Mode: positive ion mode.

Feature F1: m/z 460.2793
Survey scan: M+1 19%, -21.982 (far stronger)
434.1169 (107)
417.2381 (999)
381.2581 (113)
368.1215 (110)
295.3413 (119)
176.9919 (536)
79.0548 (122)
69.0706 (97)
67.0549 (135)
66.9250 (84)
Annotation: Lipid LPE O-16:1 (C21H44NO6P, [M+Na]+); chains and positions are not fixed. This ion alone may not settle the call. Retention 493 s. Energy setting: 60.
Peak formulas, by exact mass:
67.0549 C5H7+
69.0706 C5H9+
79.0548 C6H7+
417.2381 C19H39NaO6P+ (loss of C2H5N)

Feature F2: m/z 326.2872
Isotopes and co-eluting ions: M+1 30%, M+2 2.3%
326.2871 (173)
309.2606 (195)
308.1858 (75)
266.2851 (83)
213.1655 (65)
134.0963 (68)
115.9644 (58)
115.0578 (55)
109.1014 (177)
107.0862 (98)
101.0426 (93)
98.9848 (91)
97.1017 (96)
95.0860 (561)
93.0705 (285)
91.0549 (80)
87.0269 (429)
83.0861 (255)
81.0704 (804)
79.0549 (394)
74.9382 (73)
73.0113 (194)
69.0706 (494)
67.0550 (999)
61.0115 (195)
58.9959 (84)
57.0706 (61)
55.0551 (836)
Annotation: Ion formula C20H40NS+; adduct and structure open. Retention 491 s. Energy setting: 60.
Peak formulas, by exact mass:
55.0551 C4H7+
57.0706 C4H9+
58.9959 C2H3S+
61.0115 C2H5S+
67.0550 C5H7+
69.0706 C5H9+
73.0113 C3H5S+
79.0549 C6H7+
81.0704 C6H9+
83.0861 C6H11+
87.0269 C4H7S+
91.0549 C7H7+
93.0705 C7H9+
95.0860 C7H11+
97.1017 C7H13+
101.0426 C5H9S+
107.0862 C8H11+
109.1014 C8H13+
115.0578 C6H11S+
266.2851 C18H36N+ (loss of C2H4S)
326.2871 C20H40NS+ (precursor)

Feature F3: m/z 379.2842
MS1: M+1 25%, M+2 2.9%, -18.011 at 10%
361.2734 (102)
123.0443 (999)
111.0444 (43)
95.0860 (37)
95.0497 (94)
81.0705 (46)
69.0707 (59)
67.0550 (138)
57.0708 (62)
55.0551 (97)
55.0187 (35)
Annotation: Ion formula C23H39O4+; adduct and structure open. Retention 533 s. Energy setting: 60.
Peak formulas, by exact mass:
55.0551 C4H7+
57.0708 C4H9+
67.0550 C5H7+
69.0707 C5H9+
81.0705 C6H9+
95.0497 C6H7O+
111.0444 C6H7O2+
123.0443 C7H7O2+

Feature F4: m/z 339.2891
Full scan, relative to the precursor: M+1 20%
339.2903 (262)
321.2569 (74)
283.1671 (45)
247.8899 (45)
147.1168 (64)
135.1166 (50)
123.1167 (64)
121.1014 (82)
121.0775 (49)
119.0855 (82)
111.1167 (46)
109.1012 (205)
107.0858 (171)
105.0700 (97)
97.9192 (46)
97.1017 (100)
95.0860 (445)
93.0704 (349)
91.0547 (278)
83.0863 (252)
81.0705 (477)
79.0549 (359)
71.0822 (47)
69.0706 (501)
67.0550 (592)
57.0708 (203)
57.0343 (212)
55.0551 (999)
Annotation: Ion C21H39O3+, likely [M+H-H2O]+ of C21H40O4; structure open. Retention 524 s. Energy setting: 60.
Peak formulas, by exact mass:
55.0551 C4H7+
57.0343 C3H5O+
57.0708 C4H9+
67.0550 C5H7+
69.0706 C5H9+
79.0549 C6H7+
81.0705 C6H9+
83.0863 C6H11+
91.0547 C7H7+
93.0704 C7H9+
95.0860 C7H11+
97.1017 C7H13+
105.0700 C8H9+
107.0858 C8H11+
109.1012 C8H13+
111.1167 C8H15+
119.0855 C9H11+
121.1014 C9H13+
123.1167 C9H15+
135.1166 C10H15+
147.1168 C11H15+
339.2903 C21H39O3+ (precursor)

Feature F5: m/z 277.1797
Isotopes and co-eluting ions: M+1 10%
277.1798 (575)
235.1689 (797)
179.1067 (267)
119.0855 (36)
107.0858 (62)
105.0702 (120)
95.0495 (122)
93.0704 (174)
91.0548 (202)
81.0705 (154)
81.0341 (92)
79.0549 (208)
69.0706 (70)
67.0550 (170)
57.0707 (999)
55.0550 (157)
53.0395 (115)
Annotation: Ion formula C17H25O3+; adduct and structure open. Retention 517 s. Energy setting: 60.
Peak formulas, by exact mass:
53.0395 C4H5+
55.0550 C4H7+
57.0707 C4H9+
67.0550 C5H7+
69.0706 C5H9+
79.0549 C6H7+
81.0341 C5H5O+
81.0705 C6H9+
91.0548 C7H7+
93.0704 C7H9+
95.0495 C6H7O+
105.0702 C8H9+
107.0858 C8H11+
179.1067 C11H15O2+ (loss of C6H10O)
277.1798 C17H25O3+ (precursor)

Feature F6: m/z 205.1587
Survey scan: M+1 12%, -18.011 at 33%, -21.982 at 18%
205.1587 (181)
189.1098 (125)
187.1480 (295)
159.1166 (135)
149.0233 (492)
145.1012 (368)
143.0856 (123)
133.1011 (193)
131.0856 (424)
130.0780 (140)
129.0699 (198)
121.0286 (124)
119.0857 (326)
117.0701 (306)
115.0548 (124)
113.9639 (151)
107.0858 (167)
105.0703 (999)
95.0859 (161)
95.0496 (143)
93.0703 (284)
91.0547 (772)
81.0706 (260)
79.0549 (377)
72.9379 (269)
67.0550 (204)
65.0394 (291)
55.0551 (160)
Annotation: Ion formula C14H21O+; adduct and structure open. Retention 498 s. Energy setting: 60.
Peak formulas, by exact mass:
55.0551 C4H7+
65.0394 C5H5+
67.0550 C5H7+
79.0549 C6H7+
81.0706 C6H9+
91.0547 C7H7+
93.0703 C7H9+
95.0496 C6H7O+
95.0859 C7H11+
105.0703 C8H9+
107.0858 C8H11+ (loss of C6H10O)
117.0701 C9H9+ (loss of C5H12O)
119.0857 C9H11+ (loss of C5H10O)
130.0780 C10H10+•
131.0856 C10H11+ (loss of C4H10O)
133.1011 C10H13+ (loss of C4H8O)
143.0856 C11H11+ (loss of C3H10O)
145.1012 C11H13+ (loss of C3H8O)
159.1166 C12H15+ (loss of C2H6O)
187.1480 C14H19+ (loss of H2O)
205.1587 C14H21O+ (precursor)

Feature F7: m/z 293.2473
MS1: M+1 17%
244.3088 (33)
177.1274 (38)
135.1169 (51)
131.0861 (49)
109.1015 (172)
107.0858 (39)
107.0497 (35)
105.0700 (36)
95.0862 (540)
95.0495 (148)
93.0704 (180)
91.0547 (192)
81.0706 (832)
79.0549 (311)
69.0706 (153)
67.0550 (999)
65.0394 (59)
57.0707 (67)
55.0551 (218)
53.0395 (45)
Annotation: Ion formula C19H33O2+; adduct and structure open. Retention 489 s. Energy setting: 60.
Peak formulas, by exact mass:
53.0395 C4H5+
55.0551 C4H7+
57.0707 C4H9+
65.0394 C5H5+
67.0550 C5H7+
69.0706 C5H9+
79.0549 C6H7+
81.0706 C6H9+
91.0547 C7H7+
93.0704 C7H9+
95.0495 C6H7O+
95.0862 C7H11+
109.1015 C8H13+
131.0861 C10H11+
135.1169 C10H15+

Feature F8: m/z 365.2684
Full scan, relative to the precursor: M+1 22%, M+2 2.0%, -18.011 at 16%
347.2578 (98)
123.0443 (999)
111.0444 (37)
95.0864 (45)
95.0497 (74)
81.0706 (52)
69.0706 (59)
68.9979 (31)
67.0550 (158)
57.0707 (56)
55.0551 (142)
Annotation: Ion formula C22H37O4+; adduct and structure open. Retention 498 s. Energy setting: 60.
Peak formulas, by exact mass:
55.0551 C4H7+
57.0707 C4H9+
67.0550 C5H7+
69.0706 C5H9+
81.0706 C6H9+
95.0497 C6H7O+
95.0864 C7H11+
123.0443 C7H7O2+

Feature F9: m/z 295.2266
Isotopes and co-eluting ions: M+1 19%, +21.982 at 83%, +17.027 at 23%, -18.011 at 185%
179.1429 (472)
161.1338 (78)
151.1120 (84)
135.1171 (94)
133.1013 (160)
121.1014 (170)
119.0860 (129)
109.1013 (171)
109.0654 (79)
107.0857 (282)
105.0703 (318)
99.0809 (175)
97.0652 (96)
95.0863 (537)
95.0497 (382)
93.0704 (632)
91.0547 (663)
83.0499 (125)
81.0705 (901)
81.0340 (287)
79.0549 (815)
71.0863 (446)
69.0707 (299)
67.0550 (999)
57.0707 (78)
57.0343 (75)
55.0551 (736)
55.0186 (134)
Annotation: Ion C18H31O3+, likely [M+H]+ of C18H30O3; structure open. Retention 504 s. Energy setting: 60.
Peak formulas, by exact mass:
55.0186 C3H3O+
55.0551 C4H7+
57.0343 C3H5O+
57.0707 C4H9+
67.0550 C5H7+
69.0707 C5H9+
71.0863 C5H11+
79.0549 C6H7+
81.0340 C5H5O+
81.0705 C6H9+
83.0499 C5H7O+
91.0547 C7H7+
93.0704 C7H9+
95.0497 C6H7O+
95.0863 C7H11+
97.0652 C6H9O+
99.0809 C6H11O+
105.0703 C8H9+
107.0857 C8H11+
109.0654 C7H9O+
109.1013 C8H13+
119.0860 C9H11+
121.1014 C9H13+
133.1013 C10H13+
135.1171 C10H15+
151.1120 C10H15O+
161.1338 C12H17+
179.1429 C12H19O+

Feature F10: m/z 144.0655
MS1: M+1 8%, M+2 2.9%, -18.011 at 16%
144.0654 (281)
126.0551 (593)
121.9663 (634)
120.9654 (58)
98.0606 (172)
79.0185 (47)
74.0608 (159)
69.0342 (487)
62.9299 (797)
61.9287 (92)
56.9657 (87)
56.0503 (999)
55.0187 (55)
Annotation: Ion formula C6H10NO3+; adduct and structure open. Retention 493 s. Energy setting: 60.
Peak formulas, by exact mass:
55.0187 C3H3O+ (loss of C3H7NO2)
56.0503 C3H6N+ (loss of C3H4O3)
69.0342 C4H5O+ (loss of C2H5NO2)
74.0608 C3H8NO+ (loss of C3H2O2)
79.0185 C5H3O+ (loss of CH7NO2)
98.0606 C5H8NO+ (loss of CH2O2)
126.0551 C6H8NO2+ (loss of H2O)
144.0654 C6H10NO3+ (precursor)

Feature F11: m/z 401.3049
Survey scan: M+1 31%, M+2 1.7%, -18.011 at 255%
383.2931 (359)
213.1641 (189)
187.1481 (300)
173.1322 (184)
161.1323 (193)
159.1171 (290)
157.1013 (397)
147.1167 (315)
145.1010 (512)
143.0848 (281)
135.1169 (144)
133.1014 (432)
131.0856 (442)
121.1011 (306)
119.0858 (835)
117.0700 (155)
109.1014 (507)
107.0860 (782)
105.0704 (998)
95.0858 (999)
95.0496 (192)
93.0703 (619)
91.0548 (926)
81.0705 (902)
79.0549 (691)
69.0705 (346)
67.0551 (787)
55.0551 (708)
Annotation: Ion formula C26H41O3+; adduct and structure open. Retention 533 s. Energy setting: 60.
Peak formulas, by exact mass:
55.0551 C4H7+
67.0551 C5H7+
69.0705 C5H9+
79.0549 C6H7+
81.0705 C6H9+
91.0548 C7H7+
93.0703 C7H9+
95.0496 C6H7O+
95.0858 C7H11+
105.0704 C8H9+
107.0860 C8H11+
109.1014 C8H13+
117.0700 C9H9+
119.0858 C9H11+
121.1011 C9H13+
131.0856 C10H11+
133.1014 C10H13+
135.1169 C10H15+
145.1010 C11H13+
147.1167 C11H15+
157.1013 C12H13+
159.1171 C12H15+
161.1323 C12H17+
187.1481 C14H19+
213.1641 C16H21+

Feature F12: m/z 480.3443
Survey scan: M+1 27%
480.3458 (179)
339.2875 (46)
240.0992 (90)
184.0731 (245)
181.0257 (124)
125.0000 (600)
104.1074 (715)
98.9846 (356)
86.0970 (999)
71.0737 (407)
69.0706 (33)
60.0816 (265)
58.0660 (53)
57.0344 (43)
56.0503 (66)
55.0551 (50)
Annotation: Ion formula C24H51NO6P+; adduct and structure open. Retention 504 s. Energy setting: 60.
Peak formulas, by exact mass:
55.0551 C4H7+
56.0503 C3H6N+
57.0344 C3H5O+
58.0660 C3H8N+
60.0816 C3H10N+
86.0970 C5H12N+
98.9846 H4O4P+
104.1074 C5H14NO+
125.0000 C2H6O4P+
184.0731 C5H15NO4P+
480.3458 C24H51NO6P+ (precursor)

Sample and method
Organism or sample type: Rattus norvegicus
Acquired on: Thermo Q Exactive Orbitrap
Run details: health: CCl4-induced liver fibrosis; material: feces; time: 2 weeks; dose: 100 mg/kg body weight; treatment: 40% CCl4 + corn oil(Two times each week); sample source: Sily
Study: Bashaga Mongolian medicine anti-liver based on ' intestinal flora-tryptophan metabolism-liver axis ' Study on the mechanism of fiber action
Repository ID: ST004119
